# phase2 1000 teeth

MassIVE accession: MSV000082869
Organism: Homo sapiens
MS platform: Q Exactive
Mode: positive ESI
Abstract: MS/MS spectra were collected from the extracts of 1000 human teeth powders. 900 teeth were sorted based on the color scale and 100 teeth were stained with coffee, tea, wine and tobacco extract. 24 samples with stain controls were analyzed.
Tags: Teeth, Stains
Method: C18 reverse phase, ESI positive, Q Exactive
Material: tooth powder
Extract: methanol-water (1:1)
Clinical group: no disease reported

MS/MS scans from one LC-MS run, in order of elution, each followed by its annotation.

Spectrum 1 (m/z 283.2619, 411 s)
strong (>30%): 83.0854 [C6H11+] 95.0852 [C7H11+] 247.2414 [C18H31+ (2 H2O lost)] 135.1163 [C10H15+] 97.1009 [C7H13+] 81.0698 [C6H9+] 121.1008 [C9H13+] 149.1321 [C11H17+] 107.0852 [C8H11+] 109.1009 [C8H13+]
Annotation: Composition C18H35O2+; not identified further.

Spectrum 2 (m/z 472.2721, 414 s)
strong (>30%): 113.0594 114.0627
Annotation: Unknown.

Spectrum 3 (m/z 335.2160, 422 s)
strong (>30%): 168.1378 [C10H18NO+] 273.1799 [C13H25N2O4+ (C2H6O2 lost)]
medium (5-30%): 229.1901 [C12H25N2O2+] 255.1694 [C13H23N2O3+ (C2H8O3 lost)] 211.1436 98.0961 [C6H12N+] 185.1643 [C10H21N2O+] 183.1486 [C10H19N2O+] 229.1545 [C11H21N2O3+] 112.0753 [C6H10NO+]
Annotation: Likely formula C15H30N2O6 ([M+H]+, ion C15H31N2O6+). Class: Carboxylic acids and derivatives.
Ranked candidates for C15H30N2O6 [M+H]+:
CC(CCNC(=O)OCCO)CC(C)(C)CNC(=O)OCCO, p=0.19
CC(CNC(=O)OCCO)CC(C)(C)CCNC(=O)OCCO, p=0.11
O=C(NCCCCCCCCCNC(=O)OCCO)OCCO (in silico), p=0.04
something else, p=0.66

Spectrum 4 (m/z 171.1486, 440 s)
strong (>30%): 171.1487 [C9H19N2O+ (precursor)] 89.0708 [C3H9N2O+ (C6H10 lost)] 100.1118 [C6H14N+ (C3H5NO lost)]
medium (5-30%): 83.0855 [C6H11+ (C3H8N2O lost)] 111.0803 [C7H11O+ (C2H8N2 lost)] 147.9685
weak (<5%): 125.0954 [C8H13O+ (CH6N2 lost)] 93.0695 147.9441 113.0590
Annotation: Likely formula C9H18N2O ([M+H]+, ion C9H19N2O+).
Ranked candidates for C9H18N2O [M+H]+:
1-Cyclohexyl-3-ethylurea, CCNC(=O)NC1CCCCC1, p=0.24
2-amino-N-cyclohexylpropanamide, CC(N)C(=O)NC1CCCCC1, p=0.07
something else, p=0.69

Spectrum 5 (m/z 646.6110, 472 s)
strong (>30%): 264.2675 [C18H34N+]
medium (5-30%): 262.2520 [C18H32N+] 282.2779 [C18H36NO+] 252.2677 [C17H34N+] 628.6017 [C42H78NO2+ (H2O lost)] 82.0649 [C5H8N+]
weak (<5%): 280.2619 610.5862 81.0698 95.0853
Annotation: Head-group and chain ions give ceramide: Cer 18:1;O2/24:2, C42H79NO3, [M+H]+.

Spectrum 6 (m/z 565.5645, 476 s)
strong (>30%): 282.2780 [C18H36NO+] 310.3091 [C20H40NO+] 281.2940 [C18H37N2+]
medium (5-30%): 309.3251 [C20H41N2+] 327.3358 [C20H43N2O+] 299.3045 [C18H39N2O+] 565.5649 [C36H73N2O2+ (precursor)]
Annotation: Composition C36H73N2O2+; not identified further. Class: Fatty Acyls.
